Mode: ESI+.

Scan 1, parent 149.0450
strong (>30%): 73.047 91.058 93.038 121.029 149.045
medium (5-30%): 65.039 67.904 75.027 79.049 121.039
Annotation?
Unassigned. Observed at 480 s.

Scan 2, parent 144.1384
strong (>30%): 70.066 [C4H8N+ (loss of C4H10O)] 88.076 [C4H10NO+ (loss of C4H8)]
medium (5-30%): 57.071 [C4H9+ (loss of C4H9NO)] 62.930 71.050 [C4H7O+ (loss of C4H11N)] 116.972 121.966 144.139 [C8H18NO+ precursor]
weak (<5%): 76.095
Best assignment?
C8H18NO+; most likely C8H17NO as [M+H]+. No structure assigned. Observed at 481 s.

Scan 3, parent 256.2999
strong (>30%): 256.300 [C17H38N+ precursor]
medium (5-30%): 57.071 [C4H9+ (loss of C13H29N)] 71.086 [C5H11+ (loss of C12H27N)] 144.175 [C9H22N+ (loss of C8H16)]
weak (<5%): 138.055 225.145
Best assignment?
Composition C17H38N+; not identified further. Observed at 481 s.

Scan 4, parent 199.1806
strong (>30%): 74.097 [C4H12N+ (loss of C7H11NO)]
medium (5-30%): 72.045 [C3H6NO+ (loss of C8H17N)] 83.086 [C6H11+ (loss of C5H12N2O)] 100.076 [C5H10NO+ (loss of C6H13N)] 199.181 [C11H23N2O+ precursor]
weak (<5%): 117.102
Best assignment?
C11H23N2O+; most likely C11H22N2O as [M+H]+. No structure assigned. Observed at 483 s.
Structure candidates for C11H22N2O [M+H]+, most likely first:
3-cyclohexyl-1,1-diethylurea, CCN(CC)C(=O)NC1CCCCC1 0.20
something else 0.80

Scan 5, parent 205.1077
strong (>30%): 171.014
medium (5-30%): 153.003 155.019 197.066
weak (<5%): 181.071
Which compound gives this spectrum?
Unassigned. Observed at 484 s.

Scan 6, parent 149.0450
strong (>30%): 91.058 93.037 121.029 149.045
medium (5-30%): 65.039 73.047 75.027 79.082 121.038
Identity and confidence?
No confident match or formula. Observed at 486 s.

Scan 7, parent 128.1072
strong (>30%): 72.081 [C4H10N+ (loss of C3H4O)] 128.107 [C7H14NO+ precursor]
medium (5-30%): 55.055 [C4H7+ (loss of C3H7NO)] 57.071 [C4H9+ (loss of C3H5NO)] 58.029 [C2H4NO+ (loss of C5H10)] 58.066 [C3H8N+ (loss of C4H6O)] 60.045 [C2H6NO+ (loss of C5H8)] 69.070 [C5H9+ (loss of C2H5NO)] 83.086 [C6H11+ (loss of CH3NO)] 86.097 [C5H12N+ (loss of C2H2O)]
Annotation?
Composition C7H14NO+; not identified further. Observed at 486 s.

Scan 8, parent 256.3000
strong (>30%): 256.299 [C17H38N+ precursor]
medium (5-30%): 57.071 [C4H9+ (loss of C13H29N)] 71.086 [C5H11+ (loss of C12H27N)] 144.175 [C9H22N+ (loss of C8H16)]
weak (<5%): 61.999 193.979 194.001
What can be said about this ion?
Composition C17H38N+; not identified further. Observed at 487 s.

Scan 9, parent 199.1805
strong (>30%): 74.097 [C4H12N+ (loss of C7H11NO)] 100.076 [C5H10NO+ (loss of C6H13N)]
medium (5-30%): 72.045 [C3H6NO+ (loss of C8H17N)] 83.086 [C6H11+ (loss of C5H12N2O)] 199.181 [C11H23N2O+ precursor]
weak (<5%): 117.102
What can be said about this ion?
C11H23N2O+; most likely C11H22N2O as [M+H]+. No structure assigned. Likely class: Organic carbonic acids and derivatives. Observed at 488 s.
Structure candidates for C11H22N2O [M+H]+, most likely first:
3-cyclohexyl-1,1-diethylurea, CCN(CC)C(=O)NC1CCCCC1 0.20
something else 0.80

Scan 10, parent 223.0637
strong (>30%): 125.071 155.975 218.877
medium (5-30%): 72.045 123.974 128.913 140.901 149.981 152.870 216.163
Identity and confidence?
No confident match or formula. Observed at 489 s.

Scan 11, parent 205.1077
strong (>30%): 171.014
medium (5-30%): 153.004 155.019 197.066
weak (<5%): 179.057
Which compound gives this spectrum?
Not annotated. Observed at 489 s.

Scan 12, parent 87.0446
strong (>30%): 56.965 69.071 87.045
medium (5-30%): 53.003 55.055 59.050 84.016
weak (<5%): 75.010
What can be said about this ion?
Unassigned. Observed at 490 s.

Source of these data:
Species: Escherichia coli
MS platform: Q Exactive HF
Preparation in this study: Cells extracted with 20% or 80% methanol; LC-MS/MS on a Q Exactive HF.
This injection: genotype: wild type; extract: 80% methanol
Dataset: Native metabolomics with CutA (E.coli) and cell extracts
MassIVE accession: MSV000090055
